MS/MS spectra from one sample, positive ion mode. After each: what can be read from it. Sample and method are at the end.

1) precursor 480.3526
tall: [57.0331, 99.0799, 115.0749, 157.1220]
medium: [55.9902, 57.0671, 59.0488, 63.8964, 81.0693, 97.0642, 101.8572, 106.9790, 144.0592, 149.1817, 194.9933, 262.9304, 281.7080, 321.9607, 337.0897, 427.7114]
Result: Likely formula C24H46O8 ([M+NH4]+, ion C24H50NO8+). (p = 0.94). Retention 17.4 min.
Peak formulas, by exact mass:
  157.1220 = C9H17O2+
  115.0749 = C6H11O2+
  99.0799 = C6H11O+
  97.0642 = C6H9O+
  81.0693 = C6H9+
  59.0488 = C3H7O+
  57.0331 = C3H5O+

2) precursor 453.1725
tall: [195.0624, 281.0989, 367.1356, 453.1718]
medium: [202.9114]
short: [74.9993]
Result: Likely formula C20H30O10 ([M+Na]+, ion C20H30NaO10+). Likely class: Carboxylic acids and derivatives. (p = 0.96). Retention 16.1 min.
Structure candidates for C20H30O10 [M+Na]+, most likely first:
  0.51 CC1CC(=O)OC(C)CC(=O)OC(C)CC(=O)OC(C)CC(=O)OC(C)CC(=O)O1
  0.04 CCC1OC(=O)C(CC)OC(=O)C(CC)OC(=O)C(CC)OC(=O)C(CC)OC1=O
  0.45 other
Peak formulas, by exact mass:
  453.1718 = C20H30NaO10+ (precursor)
  367.1356 = C16H24NaO8+ loss of C4H6O2
  281.0989 = C12H18NaO6+ loss of C8H12O4
  195.0624 = C8H12NaO4+

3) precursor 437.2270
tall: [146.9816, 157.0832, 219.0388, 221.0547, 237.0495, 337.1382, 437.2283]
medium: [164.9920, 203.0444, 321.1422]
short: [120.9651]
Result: Likely formula C18H39O8P ([M+Na]+, ion C18H39NaO8P+). Likely class: Organic phosphoric acids and derivatives. (p = 0.97). Retention 15.0 min.
Structure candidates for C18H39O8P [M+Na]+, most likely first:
  0.36 bis(2-butoxyethyl) 2-(4-hydroxybutoxy)ethyl phosphate, CCCCOCCOP(=O)(OCCOCCCC)OCCOCCCCO
  0.25 bis(2-butoxyethyl) 2-(3-hydroxybutoxy)ethyl phosphate, CCCCOCCOP(=O)(OCCOCCCC)OCCOCCC(C)O
  0.04 bis(2-butoxyethyl) 2-(2-hydroxybutoxy)ethyl phosphate, CCCCOCCOP(=O)(OCCOCCCC)OCCOCC(O)CC (in silico)
  0.35 other
Peak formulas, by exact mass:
  437.2283 = C18H39NaO8P+ (precursor)
  337.1382 = C12H27NaO7P+ loss of C6H12O
  321.1422 = C12H27NaO6P+ loss of C6H12O2
  237.0495 = C6H15NaO6P+
  221.0547 = C6H15NaO5P+
  219.0388 = C6H13NaO5P+
  203.0444 = C6H13NaO4P+
  164.9920 = C2H7NaO5P+
  157.0832 = C6H14NaO3+
  146.9816 = C2H5NaO4P+

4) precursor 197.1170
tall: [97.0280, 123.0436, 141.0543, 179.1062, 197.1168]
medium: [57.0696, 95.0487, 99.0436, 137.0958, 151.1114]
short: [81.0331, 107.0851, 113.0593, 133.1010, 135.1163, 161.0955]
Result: Ion formula C11H17O3+; adduct and structure open. (p = 1.00). Retention 17.0 min.
Peak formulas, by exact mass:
  197.1168 = C11H17O3+ (precursor)
  179.1062 = C11H15O2+ loss of H2O
  161.0955 = C11H13O+ loss of 2 H2O
  151.1114 = C10H15O+ loss of CH2O2
  141.0543 = C7H9O3+ loss of C4H8
  137.0958 = C9H13O+ loss of C2H4O2
  123.0436 = C7H7O2+ loss of C4H10O
  113.0593 = C6H9O2+ loss of C5H8O
  99.0436 = C5H7O2+ loss of C6H10O
  97.0280 = C5H5O2+ loss of C6H12O
  95.0487 = C6H7O+ loss of C5H10O2
  57.0696 = C4H9+ loss of C7H8O3

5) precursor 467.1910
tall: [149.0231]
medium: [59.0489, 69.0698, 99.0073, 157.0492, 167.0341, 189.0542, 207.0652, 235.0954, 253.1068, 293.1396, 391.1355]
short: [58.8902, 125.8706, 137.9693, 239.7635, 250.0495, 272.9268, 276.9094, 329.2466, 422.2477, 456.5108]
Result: Ion formula C23H31O10+; adduct and structure open. (p = 0.95). Retention 15.2 min.
Peak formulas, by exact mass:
  253.1068 = C13H17O5+
  235.0954 = C13H15O4+
  207.0652 = C11H11O4+
  189.0542 = C11H9O3+
  167.0341 = C8H7O4+
  157.0492 = C7H9O4+
  149.0231 = C8H5O3+
  99.0073 = C4H3O3+
  69.0698 = C5H9+
  59.0489 = C3H7O+

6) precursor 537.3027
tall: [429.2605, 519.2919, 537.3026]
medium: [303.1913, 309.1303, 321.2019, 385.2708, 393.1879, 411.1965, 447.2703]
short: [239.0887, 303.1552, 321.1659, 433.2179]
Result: Likely formula C27H46O9 ([M+Na]+, ion C27H46NaO9+). (p = 0.99). Retention 16.4 min.
Peak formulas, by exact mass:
  537.3026 = C27H46NaO9+ (precursor)
  519.2919 = C27H44NaO8+ loss of H2O
  447.2703 = C24H40NaO6+ loss of C3H6O3
  433.2179 = C22H34NaO7+ loss of C5H12O2
  429.2605 = C24H38NaO5+ loss of C3H8O4
  411.1965 = C19H32NaO8+ loss of C8H14O
  393.1879 = C19H30NaO7+ loss of C8H16O2
  385.2708 = C23H38NaO3+ loss of C4H8O6
  321.2019 = C17H30NaO4+
  309.1303 = C14H22NaO6+
  303.1913 = C17H28NaO3+

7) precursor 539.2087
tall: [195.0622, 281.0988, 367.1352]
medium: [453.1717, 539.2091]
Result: Ion formula C24H36NaO12+; adduct and structure open. (p = 1.00). Retention 17.0 min.
Peak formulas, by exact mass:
  539.2091 = C24H36NaO12+ (precursor)
  453.1717 = C20H30NaO10+ loss of C4H6O2
  367.1352 = C16H24NaO8+ loss of C8H12O4
  281.0988 = C12H18NaO6+
  195.0622 = C8H12NaO4+

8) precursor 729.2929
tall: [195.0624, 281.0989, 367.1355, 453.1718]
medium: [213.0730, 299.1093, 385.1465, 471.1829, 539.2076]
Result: Likely formula C32H50O17 ([M+Na]+, ion C32H50NaO17+). Likely class: Carboxylic acids and derivatives. (p = 1.00). Retention 15.9 min.
Structure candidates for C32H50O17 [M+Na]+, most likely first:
  0.23 CC(O)CC(=O)OC(C)CC(=O)OC(C)CC(=O)OC(C)CC(=O)OC(C)CC(=O)OC(C)CC(=O)OC(C)CC(=O)OC(C)CC(=O)O (in silico)
  0.77 other
Peak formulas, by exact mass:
  539.2076 = C24H36NaO12+ loss of C8H14O5
  471.1829 = C20H32NaO11+
  453.1718 = C20H30NaO10+
  385.1465 = C16H26NaO9+
  367.1355 = C16H24NaO8+
  299.1093 = C12H20NaO7+
  281.0989 = C12H18NaO6+
  213.0730 = C8H14NaO5+
  195.0624 = C8H12NaO4+

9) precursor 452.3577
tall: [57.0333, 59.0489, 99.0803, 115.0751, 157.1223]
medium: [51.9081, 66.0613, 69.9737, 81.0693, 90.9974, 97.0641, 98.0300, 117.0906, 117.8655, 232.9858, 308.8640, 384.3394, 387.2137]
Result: Likely formula C23H46O7 ([M+NH4]+, ion C23H50NO7+). Likely class: Organooxygen compounds. (p = 0.92). Retention 15.2 min.
Peak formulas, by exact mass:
  157.1223 = C9H17O2+
  117.0906 = C6H13O2+
  115.0751 = C6H11O2+
  99.0803 = C6H11O+
  97.0641 = C6H9O+
  81.0693 = C6H9+
  59.0489 = C3H7O+
  57.0333 = C3H5O+

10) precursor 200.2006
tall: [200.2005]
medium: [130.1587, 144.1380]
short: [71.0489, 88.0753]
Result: Likely formula C12H25NO ([M+H]+, ion C12H26NO+). (p = 0.99). Retention 16.9 min.
Structure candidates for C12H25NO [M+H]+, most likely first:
  0.28 N,N-dibutylbutanamide, CCCCN(CCCC)C(=O)CCC
  0.14 N,N-dibutyl-2-methylpropanamide, CCCCN(CCCC)C(=O)C(C)C
  0.58 other
Peak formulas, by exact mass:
  200.2005 = C12H26NO+ (precursor)
  144.1380 = C8H18NO+ loss of C4H8
  130.1587 = C8H20N+ loss of C4H6O
  88.0753 = C4H10NO+ loss of C8H16

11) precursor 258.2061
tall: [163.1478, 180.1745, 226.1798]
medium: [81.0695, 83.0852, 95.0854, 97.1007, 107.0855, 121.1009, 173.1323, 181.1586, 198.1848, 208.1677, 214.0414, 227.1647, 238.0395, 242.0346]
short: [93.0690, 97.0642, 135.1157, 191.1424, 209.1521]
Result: Likely formula C14H27NO3 ([M+H]+, ion C14H28NO3+). Likely class: Fatty Acyls. (p = 0.99). Retention 14.8 min.
Structure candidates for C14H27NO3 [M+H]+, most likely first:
  0.09 COC(=O)CCCCCCCCCCCC(N)=O (in silico)
  0.03 14-amino-14-oxotetradecanoic acid, NC(=O)CCCCCCCCCCCCC(=O)O (in silico)
  0.88 other
Peak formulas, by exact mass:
  226.1798 = C13H24NO2+ loss of CH4O
  198.1848 = C12H24NO+ loss of C2H4O2
  181.1586 = C12H21O+ loss of C2H7NO2
  180.1745 = C12H22N+ loss of C2H6O3
  173.1323 = C13H17+ loss of CH11NO3
  163.1478 = C12H19+ loss of C2H9NO3
  121.1009 = C9H13+ loss of C5H15NO3
  107.0855 = C8H11+ loss of C6H17NO3
  97.1007 = C7H13+ loss of C7H15NO3
  95.0854 = C7H11+ loss of C7H17NO3
  93.0690 = C7H9+ loss of C7H19NO3
  83.0852 = C6H11+ loss of C8H17NO3
  81.0695 = C6H9+ loss of C8H19NO3

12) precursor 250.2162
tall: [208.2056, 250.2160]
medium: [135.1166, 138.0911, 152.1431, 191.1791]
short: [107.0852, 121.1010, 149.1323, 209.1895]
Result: Ion formula C16H28NO+; adduct and structure open. (p = 0.99). Retention 15.5 min.
Peak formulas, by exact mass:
  250.2160 = C16H28NO+ (precursor)
  209.1895 = C14H25O+ loss of C2H3N
  208.2056 = C14H26N+ loss of C2H2O
  191.1791 = C14H23+ loss of C2H5NO
  152.1431 = C10H18N+ loss of C6H10O
  149.1323 = C11H17+ loss of C5H11NO
  138.0911 = C8H12NO+ loss of C8H16
  135.1166 = C10H15+ loss of C6H13NO
  107.0852 = C8H11+ loss of C8H17NO

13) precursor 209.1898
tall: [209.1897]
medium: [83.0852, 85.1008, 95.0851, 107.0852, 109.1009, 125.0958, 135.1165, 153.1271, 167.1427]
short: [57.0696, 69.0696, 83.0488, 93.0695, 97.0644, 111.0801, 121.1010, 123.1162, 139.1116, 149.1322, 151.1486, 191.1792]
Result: Ion formula C14H25O+; adduct and structure open. (p = 1.00). Retention 15.3 min.
Structure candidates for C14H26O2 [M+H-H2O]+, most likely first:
  0.30 2,4,7,9-Tetramethyl-5-decyne-4,7-diol, CC(C)CC(C)(O)C#CC(C)(O)CC(C)C
  0.70 other
Peak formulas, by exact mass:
  209.1897 = C14H25O+ (precursor)
  191.1792 = C14H23+ loss of H2O
  167.1427 = C11H19O+ loss of C3H6
  153.1271 = C10H17O+ loss of C4H8
  151.1486 = C11H19+ loss of C3H6O
  149.1322 = C11H17+ loss of C3H8O
  139.1116 = C9H15O+ loss of C5H10
  135.1165 = C10H15+ loss of C4H10O
  125.0958 = C8H13O+ loss of C6H12
  123.1162 = C9H15+ loss of C5H10O
  121.1010 = C9H13+ loss of C5H12O
  111.0801 = C7H11O+ loss of C7H14
  109.1009 = C8H13+ loss of C6H12O
  107.0852 = C8H11+ loss of C6H14O
  97.0644 = C6H9O+ loss of C8H16
  95.0851 = C7H11+ loss of C7H14O
  93.0695 = C7H9+ loss of C7H16O
  85.1008 = C6H13+ loss of C8H12O
  83.0852 = C6H11+ loss of C8H14O
  83.0488 = C5H7O+ loss of C9H18
  69.0696 = C5H9+ loss of C9H16O
  57.0696 = C4H9+ loss of C10H16O

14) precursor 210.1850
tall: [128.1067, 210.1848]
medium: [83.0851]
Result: Likely formula C13H23NO ([M+H]+, ion C13H24NO+). (p = 0.97). Retention 16.2 min.
Structure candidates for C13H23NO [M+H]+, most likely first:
  0.40 N,N-dicyclohexylformamide, O=CN(C1CCCCC1)C1CCCCC1
  0.07 N-cyclohexylcyclohexanecarboxamide, O=C(NC1CCCCC1)C1CCCCC1
  0.53 other
Peak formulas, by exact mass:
  210.1848 = C13H24NO+ (precursor)
  128.1067 = C7H14NO+ loss of C6H10
  83.0851 = C6H11+ loss of C7H13NO

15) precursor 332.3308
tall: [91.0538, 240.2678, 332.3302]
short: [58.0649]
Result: Ion formula C23H42N+; adduct and structure open. Likely class: Benzene and substituted derivatives. (p = 1.00). Retention 17.4 min.
Peak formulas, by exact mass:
  332.3302 = C23H42N+ (precursor)
  240.2678 = C16H34N+ loss of C7H8
  91.0538 = C7H7+
  58.0649 = C3H8N+

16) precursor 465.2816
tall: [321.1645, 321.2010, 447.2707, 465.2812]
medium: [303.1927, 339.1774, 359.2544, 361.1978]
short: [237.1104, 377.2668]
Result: Likely formula C24H42O7 ([M+Na]+, ion C24H42NaO7+). (p = 0.98). Retention 16.2 min.
Peak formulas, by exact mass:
  465.2812 = C24H42NaO7+ (precursor)
  447.2707 = C24H40NaO6+ loss of H2O
  361.1978 = C19H30NaO5+ loss of C5H12O2
  359.2544 = C21H36NaO3+ loss of C3H6O4
  339.1774 = C16H28NaO6+ loss of C8H14O
  303.1927 = C17H28NaO3+ loss of C7H14O4

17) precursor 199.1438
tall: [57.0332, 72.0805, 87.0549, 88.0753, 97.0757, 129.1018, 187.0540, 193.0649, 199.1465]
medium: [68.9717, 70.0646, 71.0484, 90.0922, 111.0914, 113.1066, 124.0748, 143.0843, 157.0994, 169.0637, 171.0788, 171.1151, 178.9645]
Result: Ion formula C10H19N2O2+; adduct and structure open. (p = 0.93). Retention 18.1 min.
Peak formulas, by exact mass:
  129.1018 = C6H13N2O+ loss of C4H6O
  124.0748 = C7H10NO+ loss of C3H9NO
  113.1066 = C6H13N2+ loss of C4H6O2
  111.0914 = C6H11N2+ loss of C4H8O2
  97.0757 = C5H9N2+ loss of C5H10O2
  88.0753 = C4H10NO+ loss of C6H9NO
  87.0549 = C3H7N2O+ loss of C7H12O
  72.0805 = C4H10N+ loss of C6H9NO2
  71.0484 = C4H7O+ loss of C6H12N2O
  70.0646 = C4H8N+ loss of C6H11NO2
  57.0332 = C3H5O+ loss of C7H14N2O

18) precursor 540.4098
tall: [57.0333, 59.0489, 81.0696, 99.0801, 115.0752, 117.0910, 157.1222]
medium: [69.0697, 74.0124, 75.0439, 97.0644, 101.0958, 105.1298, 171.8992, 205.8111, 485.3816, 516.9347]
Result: Likely formula C27H54O9 ([M+NH4]+, ion C27H58NO9+). Likely class: Organooxygen compounds. (p = 0.90). Retention 17.7 min.
Structure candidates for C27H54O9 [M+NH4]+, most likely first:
  0.19 C=CCOCC(C)OCC(C)OCC(C)OCC(C)OCC(C)OCC(C)OCC(C)OCC(C)O (in silico)
  0.03 C=CCOC(C)COC(C)COC(C)COC(C)COC(C)COC(C)COC(C)COC(C)CO (in silico)
  0.78 other
Peak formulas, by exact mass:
  157.1222 = C9H17O2+
  117.0910 = C6H13O2+
  115.0752 = C6H11O2+
  101.0958 = C6H13O+
  99.0801 = C6H11O+
  97.0644 = C6H9O+
  81.0696 = C6H9+
  75.0439 = C3H7O2+
  69.0697 = C5H9+
  59.0489 = C3H7O+
  57.0333 = C3H5O+

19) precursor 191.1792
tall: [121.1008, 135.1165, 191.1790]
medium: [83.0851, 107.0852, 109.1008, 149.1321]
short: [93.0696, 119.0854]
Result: Ion formula C14H23+; adduct and structure open. (p = 1.00). Retention 15.5 min.
Peak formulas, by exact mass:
  191.1790 = C14H23+ (precursor)
  149.1321 = C11H17+ loss of C3H6
  135.1165 = C10H15+ loss of C4H8
  121.1008 = C9H13+ loss of C5H10
  109.1008 = C8H13+ loss of C6H10
  107.0852 = C8H11+ loss of C6H12
  83.0851 = C6H11+ loss of C8H12

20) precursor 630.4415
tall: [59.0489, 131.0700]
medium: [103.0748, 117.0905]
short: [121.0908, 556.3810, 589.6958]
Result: Likely formula C30H60O12 ([M+NH4]+, ion C30H64NO12+). (p = 0.94). Retention 15.5 min.
Structure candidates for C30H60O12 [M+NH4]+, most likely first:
  0.11 CC(O)COC(C)COC(C)COC(C)COC(C)COC(C)COC(C)COC(C)COC(C)COC(C)C(=O)O (in silico)
  0.04 CC(O)COC(C)COC(C)COC(C)COC(C)COC(C)COC(C)COC(C)COC(C)COCCC(=O)O
  0.85 other
Peak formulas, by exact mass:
  131.0700 = C6H11O3+
  117.0905 = C6H13O2+
  103.0748 = C5H11O2+
  59.0489 = C3H7O+

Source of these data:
Source given for the study: environmental samples
MS platform: Q Exactive
Preparation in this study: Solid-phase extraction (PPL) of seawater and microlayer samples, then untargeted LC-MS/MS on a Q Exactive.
Sample metadata: extract: solid-phase extraction (PPL); setting: seaspray mesocosm; material: sea surface microlayer
Data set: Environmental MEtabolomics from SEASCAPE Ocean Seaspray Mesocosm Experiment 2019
